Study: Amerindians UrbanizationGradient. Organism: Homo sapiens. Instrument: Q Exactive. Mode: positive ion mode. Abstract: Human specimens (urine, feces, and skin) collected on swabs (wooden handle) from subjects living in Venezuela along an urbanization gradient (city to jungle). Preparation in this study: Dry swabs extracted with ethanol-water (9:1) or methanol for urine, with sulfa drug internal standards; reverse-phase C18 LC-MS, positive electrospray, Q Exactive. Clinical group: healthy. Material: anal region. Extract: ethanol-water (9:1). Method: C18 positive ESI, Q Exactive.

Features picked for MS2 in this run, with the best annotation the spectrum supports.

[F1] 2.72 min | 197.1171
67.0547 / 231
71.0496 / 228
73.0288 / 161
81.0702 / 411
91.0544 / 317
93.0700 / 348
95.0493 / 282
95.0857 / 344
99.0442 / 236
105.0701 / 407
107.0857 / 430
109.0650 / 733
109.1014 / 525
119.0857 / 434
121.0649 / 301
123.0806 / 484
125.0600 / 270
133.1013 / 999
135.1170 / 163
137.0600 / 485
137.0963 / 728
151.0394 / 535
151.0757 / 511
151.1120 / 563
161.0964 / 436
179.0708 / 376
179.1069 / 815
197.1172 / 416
Composition C11H17O3+; not identified further. Estimated probability 1.00.
Assigned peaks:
- m/z 67.0547 C5H7+
- m/z 71.0496 C4H7O+
- m/z 73.0288 C3H5O2+
- m/z 81.0702 C6H9+
- m/z 91.0544 C7H7+
- m/z 93.0700 C7H9+
- m/z 95.0493 C6H7O+
- m/z 95.0857 C7H11+
- m/z 99.0442 C5H7O2+ (loss of C6H10O)
- m/z 105.0701 C8H9+ (loss of C3H8O3)
- m/z 107.0857 C8H11+ (loss of C3H6O3)
- m/z 109.0650 C7H9O+ (loss of C4H8O2)
- m/z 109.1014 C8H13+ (loss of C3H4O3)
- m/z 119.0857 C9H11+ (loss of C2H6O3)
- m/z 121.0649 C8H9O+ (loss of C3H8O2)
- m/z 125.0600 C7H9O2+ (loss of C4H8O)
- m/z 135.1170 C10H15+ (loss of CH2O3)
- m/z 137.0600 C8H9O2+ (loss of C3H8O)
- m/z 137.0963 C9H13O+ (loss of C2H4O2)
- m/z 151.0757 C9H11O2+ (loss of C2H6O)
- m/z 151.1120 C10H15O+ (loss of CH2O2)
- m/z 161.0964 C11H13O+ (loss of 2 H2O)
- m/z 179.1069 C11H15O2+ (loss of H2O)
- m/z 197.1172 precursor

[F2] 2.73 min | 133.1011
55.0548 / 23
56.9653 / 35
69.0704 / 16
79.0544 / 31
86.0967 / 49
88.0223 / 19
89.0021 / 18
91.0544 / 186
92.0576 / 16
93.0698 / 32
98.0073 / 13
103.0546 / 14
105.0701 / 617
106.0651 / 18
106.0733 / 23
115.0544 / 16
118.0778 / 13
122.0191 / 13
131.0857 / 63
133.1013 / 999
Composition C10H13+; not identified further. Estimated probability 1.00. Co-elutes with F1, which gives this ion as a fragment: possibly formed in the source.
Assigned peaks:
- m/z 79.0544 C6H7+ (loss of C4H6)
- m/z 91.0544 C7H7+ (loss of C3H6)
- m/z 93.0698 C7H9+ (loss of C3H4)
- m/z 105.0701 C8H9+ (loss of C2H4)

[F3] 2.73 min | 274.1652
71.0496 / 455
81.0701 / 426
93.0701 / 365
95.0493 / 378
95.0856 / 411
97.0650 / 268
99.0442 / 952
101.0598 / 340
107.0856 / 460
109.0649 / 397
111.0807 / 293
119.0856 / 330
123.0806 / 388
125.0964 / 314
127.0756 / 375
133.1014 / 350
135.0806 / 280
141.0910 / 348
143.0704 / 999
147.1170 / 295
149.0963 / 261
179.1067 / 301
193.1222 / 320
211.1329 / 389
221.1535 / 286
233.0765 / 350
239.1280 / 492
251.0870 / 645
Composition C13H24NO5+; not identified further. Estimated probability 0.95.
Assigned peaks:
- m/z 71.0496 C4H7O+
- m/z 81.0701 C6H9+
- m/z 93.0701 C7H9+
- m/z 95.0493 C6H7O+
- m/z 95.0856 C7H11+
- m/z 97.0650 C6H9O+
- m/z 99.0442 C5H7O2+
- m/z 101.0598 C5H9O2+
- m/z 107.0856 C8H11+
- m/z 109.0649 C7H9O+
- m/z 111.0807 C7H11O+
- m/z 119.0856 C9H11+
- m/z 127.0756 C7H11O2+
- m/z 141.0910 C8H13O2+
- m/z 143.0704 C7H11O3+
- m/z 147.1170 C11H15+
- m/z 179.1067 C11H15O2+ (loss of C2H9NO3)
- m/z 193.1222 C12H17O2+ (loss of CH7NO3)
- m/z 211.1329 C12H19O3+ (loss of CH5NO2)
- m/z 239.1280 C13H19O4+ (loss of H2O + NH3)

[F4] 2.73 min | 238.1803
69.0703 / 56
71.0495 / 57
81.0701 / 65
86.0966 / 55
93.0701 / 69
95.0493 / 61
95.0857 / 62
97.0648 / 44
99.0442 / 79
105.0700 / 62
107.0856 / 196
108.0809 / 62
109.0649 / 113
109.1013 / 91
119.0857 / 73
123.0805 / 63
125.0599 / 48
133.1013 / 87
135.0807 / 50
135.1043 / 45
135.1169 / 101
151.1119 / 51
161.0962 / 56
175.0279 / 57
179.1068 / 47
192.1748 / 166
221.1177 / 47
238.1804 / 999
Best ion formula, uncertain: C14H24NO2+. Estimated probability 0.80.
Assigned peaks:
- m/z 69.0703 C5H9+
- m/z 71.0495 C4H7O+
- m/z 81.0701 C6H9+
- m/z 86.0966 C5H12N+
- m/z 93.0701 C7H9+
- m/z 95.0493 C6H7O+
- m/z 95.0857 C7H11+
- m/z 97.0648 C6H9O+
- m/z 99.0442 C5H7O2+
- m/z 105.0700 C8H9+
- m/z 107.0856 C8H11+
- m/z 108.0809 C7H10N+
- m/z 109.0649 C7H9O+
- m/z 109.1013 C8H13+
- m/z 119.0857 C9H11+
- m/z 125.0599 C7H9O2+
- m/z 135.1043 C9H13N+•
- m/z 135.1169 C10H15+
- m/z 151.1119 C10H15O+ (loss of C4H9NO)
- m/z 161.0962 C11H13O+ (loss of C3H11NO)
- m/z 179.1068 C11H15O2+ (loss of C3H9N)
- m/z 192.1748 C13H22N+ (loss of CH2O2)
- m/z 238.1804 precursor

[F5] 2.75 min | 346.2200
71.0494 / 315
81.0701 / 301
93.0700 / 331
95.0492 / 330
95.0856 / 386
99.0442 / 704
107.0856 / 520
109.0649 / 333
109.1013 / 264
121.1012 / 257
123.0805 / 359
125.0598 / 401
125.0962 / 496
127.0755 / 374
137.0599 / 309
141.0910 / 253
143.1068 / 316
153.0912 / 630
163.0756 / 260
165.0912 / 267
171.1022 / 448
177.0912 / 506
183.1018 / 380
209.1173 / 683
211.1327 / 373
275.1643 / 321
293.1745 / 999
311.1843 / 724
Likely formula C17H28O6 ([M+NH4]+, ion C17H32NO6+). Estimated probability 0.95.
Assigned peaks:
- m/z 71.0494 C4H7O+
- m/z 81.0701 C6H9+
- m/z 93.0700 C7H9+
- m/z 95.0492 C6H7O+
- m/z 95.0856 C7H11+
- m/z 99.0442 C5H7O2+
- m/z 107.0856 C8H11+
- m/z 109.0649 C7H9O+
- m/z 109.1013 C8H13+
- m/z 125.0598 C7H9O2+
- m/z 127.0755 C7H11O2+
- m/z 137.0599 C8H9O2+
- m/z 141.0910 C8H13O2+
- m/z 143.1068 C8H15O2+
- m/z 153.0912 C9H13O2+
- m/z 163.0756 C10H11O2+
- m/z 165.0912 C10H13O2+
- m/z 171.1022 C9H15O3+
- m/z 177.0912 C11H13O2+
- m/z 183.1018 C10H15O3+
- m/z 211.1327 C12H19O3+
- m/z 275.1643 C17H23O3+ (loss of H9NO3)
- m/z 293.1745 C17H25O4+ (loss of 2 H2O + NH3)
- m/z 311.1843 C17H27O5+ (loss of H2O + NH3)
